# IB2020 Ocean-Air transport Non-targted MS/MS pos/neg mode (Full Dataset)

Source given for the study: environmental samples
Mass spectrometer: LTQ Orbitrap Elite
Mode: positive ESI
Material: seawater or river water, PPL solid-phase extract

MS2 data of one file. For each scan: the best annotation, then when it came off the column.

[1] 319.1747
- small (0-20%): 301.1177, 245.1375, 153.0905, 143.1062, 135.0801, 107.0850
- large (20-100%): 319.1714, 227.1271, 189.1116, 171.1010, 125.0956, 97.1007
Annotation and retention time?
C15H27O7+; most likely C15H26O7 as [M+H]+. No structure assigned. tR 4.14 min.
Peak assignments: 97.1007: C7H13+; 107.0850: C8H11+; 125.0956: C8H13O+; 135.0801: C9H11O+; 143.1062: C8H15O2+; 153.0905: C9H13O2+; 171.1010: C9H15O3+; 189.1116: C9H17O4+; 227.1271: C12H19O4+ (loss of C3H8O3); 245.1375: C12H21O5+ (loss of C3H6O2); 319.1714: C15H27O7+ precursor

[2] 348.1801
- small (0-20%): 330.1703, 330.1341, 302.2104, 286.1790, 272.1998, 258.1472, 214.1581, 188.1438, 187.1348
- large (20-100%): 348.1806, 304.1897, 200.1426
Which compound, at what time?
Best ion formula, uncertain: C19H26NO5+. tR 4.09 min.
Peak assignments: 200.1426: C14H18N+; 214.1581: C15H20N+; 258.1472: C16H20NO2+ (loss of C3H6O3); 286.1790: C18H24NO2+ (loss of CH2O3); 304.1897: C18H26NO3+ (loss of CO2); 348.1806: C19H26NO5+ precursor

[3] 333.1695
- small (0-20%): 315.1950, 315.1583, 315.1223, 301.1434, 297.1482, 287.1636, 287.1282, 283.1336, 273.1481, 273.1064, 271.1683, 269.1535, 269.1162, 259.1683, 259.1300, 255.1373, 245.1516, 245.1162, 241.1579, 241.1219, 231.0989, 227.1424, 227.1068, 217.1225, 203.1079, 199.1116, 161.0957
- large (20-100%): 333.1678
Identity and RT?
Composition C19H25O5+; not identified further. tR 6.22 min.
Peak assignments: 161.0957: C11H13O+; 199.1116: C14H15O+; 227.1424: C16H19O+; 241.1219: C16H17O2+ (loss of C3H8O3); 241.1579: C17H21O+ (loss of C2H4O4); 245.1162: C15H17O3+ (loss of C4H8O2); 255.1373: C17H19O2+ (loss of C2H6O3); 259.1683: C17H23O2+ (loss of C2H2O3); 269.1162: C17H17O3+ (loss of C2H8O2); 271.1683: C18H23O2+ (loss of CH2O3); 273.1481: C17H21O3+ (loss of C2H4O2); 287.1636: C18H23O3+ (loss of CH2O2); 297.1482: C19H21O3+ (loss of 2 H2O); 315.1583: C19H23O4+ (loss of H2O); 333.1678: C19H25O5+ precursor

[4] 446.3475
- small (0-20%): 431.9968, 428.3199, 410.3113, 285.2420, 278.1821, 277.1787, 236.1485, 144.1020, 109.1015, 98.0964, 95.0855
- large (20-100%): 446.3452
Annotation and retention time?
[M+H]+ of LDGTS 14:0, C24H47NO6 (rule-based lipid annotation). The spectrum gives chain length, not branching or attachment site. tR 8.75 min.
Peak assignments: 95.0855: C7H11+; 98.0964: C6H12N+; 109.1015: C8H13+; 144.1020: C7H14NO2+; 236.1485: C10H22NO5+; 285.2420: C17H33O3+; 446.3452: C24H48NO6+ precursor

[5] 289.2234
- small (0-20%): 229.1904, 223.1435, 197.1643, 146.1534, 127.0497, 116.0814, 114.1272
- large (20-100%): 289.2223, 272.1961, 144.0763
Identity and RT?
C13H29N4O3+ fits the precursor and fragments; [M+H]+ of C13H28N4O3. Structure not assigned. tR 4.43 min.
Peak assignments: 114.1272: C7H16N+; 116.0814: C4H10N3O+; 127.0497: C5H7N2O2+; 144.0763: C5H10N3O2+; 146.1534: C8H20NO+; 197.1643: C11H21N2O+ (loss of C2H8N2O2); 229.1904: C12H25N2O2+ (loss of CH4N2O); 272.1961: C13H26N3O3+ (loss of NH3); 289.2223: C13H29N4O3+ precursor

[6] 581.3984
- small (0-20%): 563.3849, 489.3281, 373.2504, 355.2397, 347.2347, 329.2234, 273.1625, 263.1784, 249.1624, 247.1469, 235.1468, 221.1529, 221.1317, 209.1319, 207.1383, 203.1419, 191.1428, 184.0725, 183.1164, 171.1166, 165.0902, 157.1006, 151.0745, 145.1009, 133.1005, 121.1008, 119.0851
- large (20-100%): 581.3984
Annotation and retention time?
Formula only (level 4): ion C40H53O3+; adduct uncertain. tR 9.44 min.
Peak assignments: 119.0851: C9H11+; 121.1008: C9H13+; 133.1005: C10H13+; 145.1009: C11H13+; 151.0745: C9H11O2+; 157.1006: C12H13+; 165.0902: C10H13O2+; 171.1166: C13H15+; 183.1164: C14H15+; 191.1428: C13H19O+; 203.1419: C14H19O+; 209.1319: C16H17+; 221.1317: C17H17+; 221.1529: C14H21O2+; 235.1468: C18H19+; 247.1469: C19H19+; 249.1624: C19H21+; 263.1784: C20H23+; 273.1625: C21H21+; 347.2347: C25H31O+; 355.2397: C27H31+; 373.2504: C27H33O+; 563.3849: C40H51O2+ (loss of H2O); 581.3984: C40H53O3+ precursor

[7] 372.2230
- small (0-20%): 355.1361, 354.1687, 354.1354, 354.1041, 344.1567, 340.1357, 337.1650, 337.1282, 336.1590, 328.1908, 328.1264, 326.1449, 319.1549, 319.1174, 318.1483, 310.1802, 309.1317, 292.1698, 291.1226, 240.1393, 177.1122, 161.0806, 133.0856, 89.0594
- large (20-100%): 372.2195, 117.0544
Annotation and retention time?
C15H34NO9+; most likely C15H30O9 as [M+NH4]+. No structure assigned. Class: Carboxylic acids and derivatives. tR 3.70 min.
Peak assignments: 89.0594: C4H9O2+; 117.0544: C5H9O3+; 133.0856: C6H13O3+; 161.0806: C7H13O4+; 177.1122: C8H17O4+; 372.2195: C15H34NO9+ precursor
Ranked candidates for C15H30O9 [M+NH4]+: COC(=O)COCCOCCOCCOCCOCCOCCO: 0.23; O=C(O)CCOCCOCCOCCOCCOCCOCCO: 0.16; none of these: 0.61

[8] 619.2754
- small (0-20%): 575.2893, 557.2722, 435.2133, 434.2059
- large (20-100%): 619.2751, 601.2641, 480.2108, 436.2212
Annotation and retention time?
C33H39N4O8+; most likely C33H38N4O8 as [M+H]+. No structure assigned. Class: Tetrapyrroles and derivatives. tR 5.51 min.
Peak assignments: 434.2059: C25H28N3O4+; 436.2212: C25H30N3O4+; 480.2108: C26H30N3O6+; 557.2722: C32H37N4O5+ (loss of CH2O3); 601.2641: C33H37N4O7+ (loss of H2O); 619.2751: C33H39N4O8+ precursor
